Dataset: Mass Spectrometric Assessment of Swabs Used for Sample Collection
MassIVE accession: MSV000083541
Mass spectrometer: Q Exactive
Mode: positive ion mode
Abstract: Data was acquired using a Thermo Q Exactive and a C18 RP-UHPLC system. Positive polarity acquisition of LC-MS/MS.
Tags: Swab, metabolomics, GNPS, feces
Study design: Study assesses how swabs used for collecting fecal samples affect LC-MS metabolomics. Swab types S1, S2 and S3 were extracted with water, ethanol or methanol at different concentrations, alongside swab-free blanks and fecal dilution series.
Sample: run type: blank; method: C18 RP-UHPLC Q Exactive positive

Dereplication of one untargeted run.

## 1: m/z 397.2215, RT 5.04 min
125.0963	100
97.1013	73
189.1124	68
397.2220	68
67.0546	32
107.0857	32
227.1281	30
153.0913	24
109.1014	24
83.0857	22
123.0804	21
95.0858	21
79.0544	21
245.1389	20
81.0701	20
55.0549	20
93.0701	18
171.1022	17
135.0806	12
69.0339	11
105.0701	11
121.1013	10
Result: Best ion formula, uncertain: C21H33O7+. Another ion of the same compound would help confirm this.
Peaks: 55.0549 C4H7+ | 67.0546 C5H7+ | 69.0339 C4H5O+ | 79.0544 C6H7+ | 81.0701 C6H9+ | 83.0857 C6H11+ | 93.0701 C7H9+ | 95.0858 C7H11+ | 97.1013 C7H13+ | 105.0701 C8H9+ | 107.0857 C8H11+ | 109.1014 C8H13+ | 123.0804 C8H11O+ | 135.0806 C9H11O+ | 153.0913 C9H13O2+ | 171.1022 C9H15O3+ | 189.1124 C9H17O4+ | 227.1281 C12H19O4+ | 245.1389 C12H21O5+ | 397.2220 C21H33O7+ (precursor)

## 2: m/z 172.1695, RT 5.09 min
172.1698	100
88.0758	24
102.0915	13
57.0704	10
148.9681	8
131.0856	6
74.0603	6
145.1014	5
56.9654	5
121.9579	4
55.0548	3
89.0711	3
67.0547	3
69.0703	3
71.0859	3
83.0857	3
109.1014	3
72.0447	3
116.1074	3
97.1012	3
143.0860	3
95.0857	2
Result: Likely formula C10H21NO ([M+H]+, ion C10H22NO+).
Peaks: 55.0548 C4H7+ | 57.0704 C4H9+ | 67.0547 C5H7+ | 69.0703 C5H9+ | 71.0859 C5H11+ | 72.0447 C3H6NO+ | 74.0603 C3H8NO+ | 83.0857 C6H11+ | 88.0758 C4H10NO+ | 95.0857 C7H11+ | 97.1012 C7H13+ | 102.0915 C5H12NO+ | 109.1014 C8H13+ | 116.1074 C6H14NO+ | 172.1698 C10H22NO+ (precursor)

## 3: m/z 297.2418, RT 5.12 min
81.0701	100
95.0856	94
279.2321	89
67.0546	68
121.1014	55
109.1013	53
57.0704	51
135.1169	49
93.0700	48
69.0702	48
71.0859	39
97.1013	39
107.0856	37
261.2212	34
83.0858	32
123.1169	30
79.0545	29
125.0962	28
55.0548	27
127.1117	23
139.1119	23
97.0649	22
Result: Ion formula C18H33O3+; adduct and structure open.
Peaks: 55.0548 C4H7+ | 57.0704 C4H9+ | 67.0546 C5H7+ | 69.0702 C5H9+ | 71.0859 C5H11+ | 79.0545 C6H7+ | 81.0701 C6H9+ | 83.0858 C6H11+ | 93.0700 C7H9+ | 95.0856 C7H11+ | 97.0649 C6H9O+ | 97.1013 C7H13+ | 107.0856 C8H11+ | 109.1013 C8H13+ | 123.1169 C9H15+ | 127.1117 C8H15O+ | 135.1169 C10H15+ | 139.1119 C9H15O+ | 261.2212 C18H29O+ | 279.2321 C18H31O2+
